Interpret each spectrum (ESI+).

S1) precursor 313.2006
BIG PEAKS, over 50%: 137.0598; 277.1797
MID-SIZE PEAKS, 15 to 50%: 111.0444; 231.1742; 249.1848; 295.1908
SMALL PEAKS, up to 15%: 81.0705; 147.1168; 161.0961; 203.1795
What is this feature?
Composition C17H29O5+; not identified further. Retention 8.8 min.
Peak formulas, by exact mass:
81.0705: C6H9+
111.0444: C6H7O2+
137.0598: C8H9O2+ loss of C9H20O3
147.1168: C11H15+ loss of C6H14O5
161.0961: C11H13O+ loss of C6H16O4
203.1795: C15H23+ loss of C2H6O5
231.1742: C16H23O+ loss of CH6O4
249.1848: C16H25O2+ loss of CH2O2 + H2O
277.1797: C17H25O3+ loss of 2 H2O
295.1908: C17H27O4+ loss of H2O

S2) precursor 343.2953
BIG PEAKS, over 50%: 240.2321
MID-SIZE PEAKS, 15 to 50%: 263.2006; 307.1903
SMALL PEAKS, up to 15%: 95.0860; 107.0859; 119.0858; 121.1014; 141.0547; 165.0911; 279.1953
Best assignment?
Composition C19H39N2O3+; not identified further. Retention 8.6 min.
Peak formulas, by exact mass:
95.0860: C7H11+
107.0859: C8H11+
119.0858: C9H11+
141.0547: C7H9O3+
165.0911: C10H13O2+ loss of C9H26N2O
240.2321: C15H30NO+ loss of C4H9NO2

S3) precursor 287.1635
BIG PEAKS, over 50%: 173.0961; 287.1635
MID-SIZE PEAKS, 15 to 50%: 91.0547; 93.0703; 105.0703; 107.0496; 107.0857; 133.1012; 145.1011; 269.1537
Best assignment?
Composition C18H23O3+; not identified further. Retention 9.3 min.
Peak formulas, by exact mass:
91.0547: C7H7+ loss of C11H16O3
93.0703: C7H9+ loss of C11H14O3
105.0703: C8H9+ loss of C10H14O3
107.0496: C7H7O+ loss of C11H16O2
107.0857: C8H11+ loss of C10H12O3
173.0961: C12H13O+ loss of C6H10O2
269.1537: C18H21O2+ loss of H2O
287.1635: C18H23O3+ precursor

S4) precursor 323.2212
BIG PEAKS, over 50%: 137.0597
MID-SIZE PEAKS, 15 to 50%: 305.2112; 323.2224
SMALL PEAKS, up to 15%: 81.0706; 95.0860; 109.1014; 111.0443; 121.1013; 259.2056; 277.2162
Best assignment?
Ion C19H31O4+, likely [M+H]+ of C19H30O4; structure open. Retention 9.7 min.
Peak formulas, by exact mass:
81.0706: C6H9+
95.0860: C7H11+
109.1014: C8H13+
111.0443: C6H7O2+
137.0597: C8H9O2+ loss of C11H22O2
259.2056: C18H27O+ loss of CH2O2 + H2O
277.2162: C18H29O2+ loss of CH2O2
305.2112: C19H29O3+ loss of H2O
323.2224: C19H31O4+ precursor

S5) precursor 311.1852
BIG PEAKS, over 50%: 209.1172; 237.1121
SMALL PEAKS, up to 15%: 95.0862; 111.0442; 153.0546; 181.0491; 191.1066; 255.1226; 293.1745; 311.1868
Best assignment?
Tentative composition C17H27O5+. Retention 9.1 min.
Peak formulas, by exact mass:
111.0442: C6H7O2+
153.0546: C8H9O3+ loss of C9H18O2
191.1066: C12H15O2+ loss of C5H12O3
209.1172: C12H17O3+ loss of C5H10O2
237.1121: C13H17O4+ loss of C4H10O
255.1226: C13H19O5+ loss of C4H8
293.1745: C17H25O4+ loss of H2O
311.1868: C17H27O5+ precursor

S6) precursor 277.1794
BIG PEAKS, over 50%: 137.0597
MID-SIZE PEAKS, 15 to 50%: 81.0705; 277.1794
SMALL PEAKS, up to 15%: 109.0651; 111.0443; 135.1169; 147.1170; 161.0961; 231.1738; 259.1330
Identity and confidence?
Composition C17H25O3+; not identified further. Retention 9.0 min.
Peak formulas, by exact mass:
81.0705: C6H9+ loss of C11H16O3
109.0651: C7H9O+ loss of C10H16O2
111.0443: C6H7O2+ loss of C11H18O
135.1169: C10H15+ loss of C7H10O3
137.0597: C8H9O2+ loss of C9H16O
147.1170: C11H15+ loss of C6H10O3
161.0961: C11H13O+ loss of C6H12O2
231.1738: C16H23O+ loss of CH2O2
277.1794: C17H25O3+ precursor

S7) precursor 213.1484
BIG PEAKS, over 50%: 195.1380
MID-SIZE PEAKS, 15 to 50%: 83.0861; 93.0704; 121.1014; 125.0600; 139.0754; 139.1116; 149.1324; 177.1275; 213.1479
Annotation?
Ion C12H21O3+, likely [M+H]+ of C12H20O3; structure open. Retention 8.5 min.
Peak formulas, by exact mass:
83.0861: C6H11+ loss of C6H10O3
93.0704: C7H9+ loss of C5H12O3
125.0600: C7H9O2+ loss of C5H12O
139.0754: C8H11O2+ loss of C4H10O
139.1116: C9H15O+ loss of C3H6O2
149.1324: C11H17+ loss of CH2O2 + H2O
177.1275: C12H17O+ loss of 2 H2O
195.1380: C12H19O2+ loss of H2O
213.1479: C12H21O3+ precursor

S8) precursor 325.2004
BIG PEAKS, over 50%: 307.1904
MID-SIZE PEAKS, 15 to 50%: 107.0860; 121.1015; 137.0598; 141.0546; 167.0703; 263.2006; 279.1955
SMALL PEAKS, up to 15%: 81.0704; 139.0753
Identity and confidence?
Composition C18H29O5+; not identified further. Retention 8.6 min.
Peak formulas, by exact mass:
81.0704: C6H9+
107.0860: C8H11+
137.0598: C8H9O2+ loss of C10H20O3
139.0753: C8H11O2+ loss of C10H18O3
141.0546: C7H9O3+ loss of C11H20O2
167.0703: C9H11O3+ loss of C9H18O2
263.2006: C17H27O2+ loss of CH2O3
279.1955: C17H27O3+ loss of CH2O2
307.1904: C18H27O4+ loss of H2O

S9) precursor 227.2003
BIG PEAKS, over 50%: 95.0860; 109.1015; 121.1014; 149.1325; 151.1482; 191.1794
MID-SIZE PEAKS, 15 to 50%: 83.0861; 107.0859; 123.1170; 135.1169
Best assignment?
Composition C14H27O2+; not identified further. Retention 9.6 min.
Peak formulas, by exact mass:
83.0861: C6H11+ loss of C8H16O2
95.0860: C7H11+ loss of C7H16O2
107.0859: C8H11+ loss of C6H16O2
109.1015: C8H13+ loss of C6H14O2
123.1170: C9H15+ loss of C5H12O2
149.1325: C11H17+ loss of C3H10O2
151.1482: C11H19+ loss of C3H8O2
191.1794: C14H23+ loss of 2 H2O

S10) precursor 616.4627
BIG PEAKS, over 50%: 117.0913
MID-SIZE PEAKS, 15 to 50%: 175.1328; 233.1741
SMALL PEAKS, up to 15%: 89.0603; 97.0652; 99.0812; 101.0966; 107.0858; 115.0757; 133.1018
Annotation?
[M+NH4]+ of C30H62O11: PPG (10), CC(O)COC(C)COC(C)COC(C)COC(C)COC(C)COC(C)COC(C)COC(C)COC(C)CO, or an isomer much like it. Class: Organooxygen compounds. Retention 9.1 min.
Structure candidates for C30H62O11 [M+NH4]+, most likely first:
PPG (10), CC(O)COC(C)COC(C)COC(C)COC(C)COC(C)COC(C)COC(C)COC(C)COC(C)CO 0.47
CC(O)COC(C)COC(C)COC(C)COC(C)COCC(C)OCC(C)OCC(C)OCC(C)OCC(C)O 0.10
none of these 0.43
Peak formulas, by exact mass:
89.0603: C4H9O2+
99.0812: C6H11O+
101.0966: C6H13O+
115.0757: C6H11O2+
117.0913: C6H13O2+
175.1328: C9H19O3+

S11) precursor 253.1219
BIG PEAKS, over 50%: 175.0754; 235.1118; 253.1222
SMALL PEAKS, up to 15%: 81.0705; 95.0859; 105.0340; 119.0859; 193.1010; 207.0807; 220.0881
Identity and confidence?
Ion C17H17O2+, likely [M+H]+ of C17H16O2; structure open. Retention 9.7 min.
Peak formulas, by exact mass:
105.0340: C7H5O+ loss of C10H12O
119.0859: C9H11+ loss of C8H6O2
175.0754: C11H11O2+ loss of C6H6
207.0807: C15H11O+ loss of C2H6O
235.1118: C17H15O+ loss of H2O
253.1222: C17H17O2+ precursor

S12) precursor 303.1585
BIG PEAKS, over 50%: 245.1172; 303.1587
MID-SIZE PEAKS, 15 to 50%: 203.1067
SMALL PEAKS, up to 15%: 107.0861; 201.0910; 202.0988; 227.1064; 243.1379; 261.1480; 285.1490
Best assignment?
Composition C18H23O4+; not identified further. Retention 8.7 min.
Peak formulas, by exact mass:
107.0861: C8H11+ loss of C10H12O4
201.0910: C13H13O2+ loss of C5H10O2
202.0988: C13H14O2+•
203.1067: C13H15O2+ loss of C5H8O2
227.1064: C15H15O2+ loss of C3H8O2
243.1379: C16H19O2+ loss of C2H4O2
245.1172: C15H17O3+ loss of C3H6O
261.1480: C16H21O3+ loss of C2H2O
285.1490: C18H21O3+ loss of H2O
303.1587: C18H23O4+ precursor

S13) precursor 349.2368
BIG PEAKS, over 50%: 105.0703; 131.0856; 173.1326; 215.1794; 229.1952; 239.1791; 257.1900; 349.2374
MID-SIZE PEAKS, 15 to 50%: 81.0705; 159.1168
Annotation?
Composition C21H33O4+; not identified further. Retention 9.2 min.
Peak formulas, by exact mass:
81.0705: C6H9+
105.0703: C8H9+
131.0856: C10H11+
159.1168: C12H15+ loss of C9H18O4
173.1326: C13H17+ loss of C8H16O4
215.1794: C16H23+ loss of C5H10O4
229.1952: C17H25+ loss of C4H8O4
239.1791: C18H23+ loss of C3H10O4
257.1900: C18H25O+ loss of C3H8O3
349.2374: C21H33O4+ precursor

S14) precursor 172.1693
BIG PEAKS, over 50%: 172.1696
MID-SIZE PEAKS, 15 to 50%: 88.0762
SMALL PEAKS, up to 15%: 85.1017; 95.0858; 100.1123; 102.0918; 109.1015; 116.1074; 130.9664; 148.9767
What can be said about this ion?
Ion C10H22NO+, likely [M+H]+ of C10H21NO; structure open. Retention 8.9 min.
Structure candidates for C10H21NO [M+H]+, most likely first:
Decanamide, CCCCCCCCCC(N)=O 0.12
N,N-Dimethyloctanamide, CCCCCCCC(=O)N(C)C 0.07
none of these 0.81
Peak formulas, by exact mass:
85.1017: C6H13+ loss of C4H9NO
88.0762: C4H10NO+ loss of C6H12
95.0858: C7H11+ loss of C3H11NO
102.0918: C5H12NO+ loss of C5H10
109.1015: C8H13+ loss of C2H9NO
116.1074: C6H14NO+ loss of C4H8
172.1696: C10H22NO+ precursor

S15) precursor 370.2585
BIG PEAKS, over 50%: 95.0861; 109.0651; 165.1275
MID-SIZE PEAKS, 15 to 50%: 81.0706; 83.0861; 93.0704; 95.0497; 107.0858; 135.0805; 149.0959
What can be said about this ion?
Ion C20H36NO5+, likely [M+NH4]+ of C20H32O5; structure open. Retention 9.0 min.
Peak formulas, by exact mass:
81.0706: C6H9+
83.0861: C6H11+
93.0704: C7H9+
95.0497: C6H7O+
95.0861: C7H11+
107.0858: C8H11+
109.0651: C7H9O+
149.0959: C10H13O+
165.1275: C11H17O+

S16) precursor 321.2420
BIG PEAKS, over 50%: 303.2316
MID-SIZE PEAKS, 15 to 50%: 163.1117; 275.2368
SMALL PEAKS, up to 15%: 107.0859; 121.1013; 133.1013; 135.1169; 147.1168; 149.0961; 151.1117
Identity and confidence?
Ion C20H33O3+, likely [M+H]+ of C20H32O3; structure open. Retention 9.5 min.
Structure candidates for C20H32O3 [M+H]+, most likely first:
12,15-Epoxy-13,14-dimethyloctadeca-12,14,16-trienoic acid, CC=Cc1oc(CCCCCCCCCCC(=O)O)c(C)c1C 0.42
6-Oxocativic acid, CC1=CC(=O)C2C(C)(C)CCCC2(C)C1CCC(C)CC(=O)O 0.06
none of these 0.52
Peak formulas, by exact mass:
107.0859: C8H11+
135.1169: C10H15+ loss of C10H18O3
147.1168: C11H15+ loss of C9H18O3
149.0961: C10H13O+ loss of C10H20O2
151.1117: C10H15O+ loss of C10H18O2
163.1117: C11H15O+ loss of C9H18O2
275.2368: C19H31O+ loss of CH2O2
303.2316: C20H31O2+ loss of H2O

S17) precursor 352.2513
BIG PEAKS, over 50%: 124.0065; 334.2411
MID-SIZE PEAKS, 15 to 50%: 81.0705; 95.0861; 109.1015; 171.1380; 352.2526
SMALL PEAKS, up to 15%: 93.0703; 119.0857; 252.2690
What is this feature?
Ion C17H38NO4S+, likely [M+H]+ of C17H37NO4S; structure open. Retention 9.8 min.
Peak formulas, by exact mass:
81.0705: C6H9+
93.0703: C7H9+
95.0861: C7H11+
109.1015: C8H13+
119.0857: C9H11+
124.0065: C2H6NO3S+
171.1380: C10H19O2+ loss of C7H19NO2S
252.2690: C17H34N+ loss of H4O4S
334.2411: C17H36NO3S+ loss of H2O
352.2526: C17H38NO4S+ precursor

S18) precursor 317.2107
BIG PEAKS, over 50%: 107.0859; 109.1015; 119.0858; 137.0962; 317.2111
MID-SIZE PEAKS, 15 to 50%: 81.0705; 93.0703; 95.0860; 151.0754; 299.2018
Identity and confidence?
Ion C20H29O3+, likely [M+H]+ of C20H28O3; structure open. Retention 9.4 min.
Structure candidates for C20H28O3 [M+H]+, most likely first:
hydroxyretinoate, CC(C=CC1=C(C)C(O)CCC1(C)C)=CC=CC(C)=CC(=O)O 0.18
CC(C=CC1=C(C)C(=O)C(O)CC1(C)C)=CC=CC(C)=CCO 0.07
CC(C=CC=C(C)C=CC(=O)C1(C)CC(O)CC1(C)C)=CC=O 0.05
CC(C=CC=C(C)C=CC12OC1(C)CC(O)CC2(C)C)=CC=O (in silico) 0.03
none of these 0.67
Peak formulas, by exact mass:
81.0705: C6H9+
93.0703: C7H9+
95.0860: C7H11+
107.0859: C8H11+
109.1015: C8H13+
119.0858: C9H11+ loss of C11H18O3
137.0962: C9H13O+ loss of C11H16O2
151.0754: C9H11O2+ loss of C11H18O
299.2018: C20H27O2+ loss of H2O
317.2111: C20H29O3+ precursor

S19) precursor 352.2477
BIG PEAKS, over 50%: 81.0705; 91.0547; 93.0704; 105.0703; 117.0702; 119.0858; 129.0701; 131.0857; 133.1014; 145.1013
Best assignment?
Ion C20H34NO4+, likely [M+NH4]+ of C20H30O4; structure open. Retention 9.3 min.
Peak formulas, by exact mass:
81.0705: C6H9+
91.0547: C7H7+
93.0704: C7H9+
105.0703: C8H9+
117.0702: C9H9+
119.0858: C9H11+
129.0701: C10H9+
131.0857: C10H11+

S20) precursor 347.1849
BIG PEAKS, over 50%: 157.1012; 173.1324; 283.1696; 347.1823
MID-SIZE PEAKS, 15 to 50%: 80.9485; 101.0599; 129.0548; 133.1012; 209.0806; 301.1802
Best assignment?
No annotation. Retention 9.1 min.

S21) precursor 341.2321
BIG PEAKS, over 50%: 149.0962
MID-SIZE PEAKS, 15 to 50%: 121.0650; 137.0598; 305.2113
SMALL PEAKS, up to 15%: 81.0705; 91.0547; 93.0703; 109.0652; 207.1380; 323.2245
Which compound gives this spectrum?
Composition C19H33O5+; not identified further. Retention 9.7 min.
Peak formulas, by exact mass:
81.0705: C6H9+
91.0547: C7H7+
93.0703: C7H9+
109.0652: C7H9O+
121.0650: C8H9O+
137.0598: C8H9O2+
149.0962: C10H13O+ loss of C9H20O4
207.1380: C13H19O2+ loss of C6H14O3
305.2113: C19H29O3+ loss of 2 H2O

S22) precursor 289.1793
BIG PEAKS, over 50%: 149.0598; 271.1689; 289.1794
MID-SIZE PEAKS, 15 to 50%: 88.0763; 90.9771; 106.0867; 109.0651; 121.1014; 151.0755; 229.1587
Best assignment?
Composition C18H25O3+; not identified further. Retention 9.2 min.
Structure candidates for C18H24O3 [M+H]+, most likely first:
Hynapene B, CC1=C(C=CC=CC(=O)O)C2C(C)CC(C)CC2CC1=O 0.07
CC12CCC3C(CCC4=CC(=O)CC43C)C1CCC(=O)O2 0.04
none of these 0.89
Peak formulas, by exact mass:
109.0651: C7H9O+ loss of C11H16O2
149.0598: C9H9O2+ loss of C9H16O
151.0755: C9H11O2+ loss of C9H14O
229.1587: C16H21O+ loss of C2H4O2
271.1689: C18H23O2+ loss of H2O
289.1794: C18H25O3+ precursor

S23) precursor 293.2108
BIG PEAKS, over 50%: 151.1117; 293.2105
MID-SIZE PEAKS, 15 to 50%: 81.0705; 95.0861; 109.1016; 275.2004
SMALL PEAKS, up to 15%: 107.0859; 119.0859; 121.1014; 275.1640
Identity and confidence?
Composition C18H29O3+; not identified further. Class: Fatty Acyls. Retention 9.8 min.
Peak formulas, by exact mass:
81.0705: C6H9+
95.0861: C7H11+ loss of C11H18O3
107.0859: C8H11+ loss of C10H18O3
109.1016: C8H13+ loss of C10H16O3
119.0859: C9H11+ loss of C9H18O3
151.1117: C10H15O+ loss of C8H14O2
275.2004: C18H27O2+ loss of H2O
293.2105: C18H29O3+ precursor

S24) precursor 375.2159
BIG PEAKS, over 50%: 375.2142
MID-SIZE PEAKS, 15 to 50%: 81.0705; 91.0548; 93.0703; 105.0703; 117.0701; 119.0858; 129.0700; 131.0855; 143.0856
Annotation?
Unassigned. Retention 9.4 min.

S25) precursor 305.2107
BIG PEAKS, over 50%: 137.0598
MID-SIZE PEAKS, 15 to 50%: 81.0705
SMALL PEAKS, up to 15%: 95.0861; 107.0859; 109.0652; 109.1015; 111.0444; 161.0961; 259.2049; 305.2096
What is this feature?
Composition C19H29O3+; not identified further. Possibly an in-source product of S21. Retention 9.7 min.
Peak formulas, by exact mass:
81.0705: C6H9+
95.0861: C7H11+
107.0859: C8H11+ loss of C11H18O3
109.0652: C7H9O+ loss of C12H20O2
109.1015: C8H13+ loss of C11H16O3
111.0444: C6H7O2+ loss of C13H22O
137.0598: C8H9O2+ loss of C11H20O
161.0961: C11H13O+ loss of C8H16O2
305.2096: C19H29O3+ precursor

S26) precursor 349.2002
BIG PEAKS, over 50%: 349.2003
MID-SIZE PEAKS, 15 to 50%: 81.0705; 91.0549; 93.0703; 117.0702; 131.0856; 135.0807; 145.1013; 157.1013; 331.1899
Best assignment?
Composition C20H29O5+; not identified further. Retention 8.9 min.
Peak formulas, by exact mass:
81.0705: C6H9+
91.0549: C7H7+
93.0703: C7H9+
117.0702: C9H9+
131.0856: C10H11+
157.1013: C12H13+ loss of C8H16O5
331.1899: C20H27O4+ loss of H2O
349.2003: C20H29O5+ precursor

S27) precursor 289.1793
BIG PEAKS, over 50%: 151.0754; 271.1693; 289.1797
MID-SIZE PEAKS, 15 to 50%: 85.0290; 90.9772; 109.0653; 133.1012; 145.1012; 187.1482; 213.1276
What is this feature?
Composition C18H25O3+; not identified further. Retention 8.7 min.
Peak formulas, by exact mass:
85.0290: C4H5O2+
109.0653: C7H9O+ loss of C11H16O2
151.0754: C9H11O2+ loss of C9H14O
187.1482: C14H19+ loss of C4H6O3
213.1276: C15H17O+ loss of C3H8O2
271.1693: C18H23O2+ loss of H2O
289.1797: C18H25O3+ precursor

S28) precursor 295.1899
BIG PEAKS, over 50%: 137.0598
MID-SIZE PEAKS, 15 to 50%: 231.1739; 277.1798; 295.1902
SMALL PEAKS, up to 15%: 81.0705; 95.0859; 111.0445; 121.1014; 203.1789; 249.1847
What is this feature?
Ion C17H27O4+, likely [M+H]+ of C17H26O4; structure open. Retention 9.0 min.
Peak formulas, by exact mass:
81.0705: C6H9+
95.0859: C7H11+
111.0445: C6H7O2+ loss of C11H20O2
137.0598: C8H9O2+ loss of C9H18O2
203.1789: C15H23+ loss of C2H4O4
231.1739: C16H23O+ loss of CH2O2 + H2O
249.1847: C16H25O2+ loss of CH2O2
277.1798: C17H25O3+ loss of H2O
295.1902: C17H27O4+ precursor

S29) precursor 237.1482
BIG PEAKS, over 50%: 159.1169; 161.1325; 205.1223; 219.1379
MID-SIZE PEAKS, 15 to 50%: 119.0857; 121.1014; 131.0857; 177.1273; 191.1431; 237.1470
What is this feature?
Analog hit: Walleminone | C=C1CC(O)C(O)C(C)C(=O)CC2C1CC2(C)C | [M+H-H2O]+ | delta +1.9793 | +O -CH2. Ion formula C14H21O3+. The link is tentative. Retention 9.6 min.
Peak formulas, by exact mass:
119.0857: C9H11+ loss of C5H10O3
131.0857: C10H11+ loss of C4H10O3
159.1169: C12H15+ loss of C2H6O3
161.1325: C12H17+ loss of C2H4O3
177.1273: C12H17O+ loss of C2H4O2
191.1431: C13H19O+ loss of CH2O2
219.1379: C14H19O2+ loss of H2O
237.1470: C14H21O3+ precursor

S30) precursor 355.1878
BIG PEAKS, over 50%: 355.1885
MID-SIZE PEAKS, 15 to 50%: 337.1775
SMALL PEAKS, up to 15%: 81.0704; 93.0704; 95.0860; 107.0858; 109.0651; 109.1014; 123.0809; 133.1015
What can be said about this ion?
Ion C20H28NaO4+, likely [M+Na]+ of C20H28O4; structure open. Retention 9.0 min.
Peak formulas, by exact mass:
81.0704: C6H9+
93.0704: C7H9+
95.0860: C7H11+
107.0858: C8H11+
109.0651: C7H9O+
109.1014: C8H13+
123.0809: C8H11O+
337.1775: C20H26NaO3+ loss of H2O
355.1885: C20H28NaO4+ precursor

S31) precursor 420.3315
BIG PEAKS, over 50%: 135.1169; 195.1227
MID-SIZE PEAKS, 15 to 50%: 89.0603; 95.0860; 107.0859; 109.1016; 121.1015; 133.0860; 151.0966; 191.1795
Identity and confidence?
Ion C22H46NO6+, likely [M+NH4]+ of C22H42O6; structure open. Retention 9.7 min.
Peak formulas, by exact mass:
95.0860: C7H11+
107.0859: C8H11+
109.1016: C8H13+
135.1169: C10H15+
151.0966: C6H15O4+
191.1795: C14H23+
195.1227: C8H19O5+

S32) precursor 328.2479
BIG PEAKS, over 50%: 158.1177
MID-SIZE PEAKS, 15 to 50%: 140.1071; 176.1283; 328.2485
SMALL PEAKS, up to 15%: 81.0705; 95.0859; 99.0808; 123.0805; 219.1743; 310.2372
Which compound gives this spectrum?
Level 3: C18H33NO4 | [M+H]+ | CC(C)CC1NC(=O)CCCCCCCC(C)OC(=O)CC1O or isomer. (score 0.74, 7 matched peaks). Retention 9.1 min.
Peak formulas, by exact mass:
123.0805: C8H11O+
140.1071: C8H14NO+ loss of C10H20O3
158.1177: C8H16NO2+ loss of C10H18O2
176.1283: C8H18NO3+ loss of C10H16O
310.2372: C18H32NO3+ loss of H2O
328.2485: C18H34NO4+ precursor

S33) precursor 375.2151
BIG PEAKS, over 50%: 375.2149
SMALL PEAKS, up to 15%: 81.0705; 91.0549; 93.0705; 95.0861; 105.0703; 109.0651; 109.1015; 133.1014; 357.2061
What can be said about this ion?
Level 3: related to the [M+H]+ ion of Bufarenogin, CC12CCC(O)CC1CCC1C2C(=O)C(O)C2(C)C(c3ccc(=O)oc3)CCC12O, with -C2H2O (-42.0106 Da). So [M+H]+ of C22H30O5. The formula is firmer than the structure. Retention 8.6 min.
Peak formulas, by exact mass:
81.0705: C6H9+
91.0549: C7H7+
93.0705: C7H9+
95.0861: C7H11+
105.0703: C8H9+
109.0651: C7H9O+
109.1015: C8H13+
357.2061: C22H29O4+ loss of H2O
375.2149: C22H31O5+ precursor

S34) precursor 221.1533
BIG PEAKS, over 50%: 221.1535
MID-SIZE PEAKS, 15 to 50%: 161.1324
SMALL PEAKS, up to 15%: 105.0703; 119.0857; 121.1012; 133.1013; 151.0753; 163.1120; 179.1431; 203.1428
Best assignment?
Composition C14H21O2+; not identified further. Retention 9.5 min.
Peak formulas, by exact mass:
105.0703: C8H9+ loss of C6H12O2
119.0857: C9H11+ loss of C5H10O2
151.0753: C9H11O2+ loss of C5H10
161.1324: C12H17+ loss of C2H4O2
163.1120: C11H15O+ loss of C3H6O
179.1431: C12H19O+ loss of C2H2O
203.1428: C14H19O+ loss of H2O
221.1535: C14H21O2+ precursor

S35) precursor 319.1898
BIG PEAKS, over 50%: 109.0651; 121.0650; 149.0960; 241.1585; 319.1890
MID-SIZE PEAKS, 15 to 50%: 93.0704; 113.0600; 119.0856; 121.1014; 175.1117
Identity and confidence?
Unassigned. Retention 9.3 min.

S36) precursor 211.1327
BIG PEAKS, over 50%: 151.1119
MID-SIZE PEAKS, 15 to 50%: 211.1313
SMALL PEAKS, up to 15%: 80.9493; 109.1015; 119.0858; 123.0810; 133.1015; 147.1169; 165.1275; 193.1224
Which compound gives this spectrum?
Ion C12H19O3+, likely [M+H]+ of C12H18O3; structure open. Retention 8.6 min.
Structure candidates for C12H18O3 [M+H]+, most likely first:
Jasmonic acid, CCC=CCC1C(=O)CCC1CC(=O)O 0.21
CCCc1oc(CCC(=O)O)c(C)c1C (in silico) 0.09
none of these 0.70
Peak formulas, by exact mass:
147.1169: C11H15+ loss of CH2O2 + H2O
151.1119: C10H15O+ loss of C2H4O2
165.1275: C11H17O+ loss of CH2O2
193.1224: C12H17O2+ loss of H2O
211.1313: C12H19O3+ precursor

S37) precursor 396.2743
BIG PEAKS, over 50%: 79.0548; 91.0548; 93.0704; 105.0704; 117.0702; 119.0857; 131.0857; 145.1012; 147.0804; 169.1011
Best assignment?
Composition C22H38NO5+; not identified further. Retention 8.5 min.
Peak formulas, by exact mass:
79.0548: C6H7+
91.0548: C7H7+
93.0704: C7H9+
105.0704: C8H9+
117.0702: C9H9+
119.0857: C9H11+
131.0857: C10H11+
147.0804: C10H11O+
169.1011: C13H13+

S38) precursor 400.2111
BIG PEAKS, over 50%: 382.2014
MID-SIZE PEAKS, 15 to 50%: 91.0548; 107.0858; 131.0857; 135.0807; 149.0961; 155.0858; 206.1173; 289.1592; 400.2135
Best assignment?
Composition C23H30NO5+; not identified further. Retention 9.7 min.
Peak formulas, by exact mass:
91.0548: C7H7+
107.0858: C8H11+
131.0857: C10H11+
149.0961: C10H13O+
155.0858: C12H11+
206.1173: C12H16NO2+ loss of C11H14O3
289.1592: C21H21O+ loss of C2H9NO4
382.2014: C23H28NO4+ loss of H2O
400.2135: C23H30NO5+ precursor

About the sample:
Source given for the study: environmental samples
Instrument: Q Exactive
Extract: PPL solid-phase extraction
Material: seawater dissolved organic matter
Method: positive mode
Project: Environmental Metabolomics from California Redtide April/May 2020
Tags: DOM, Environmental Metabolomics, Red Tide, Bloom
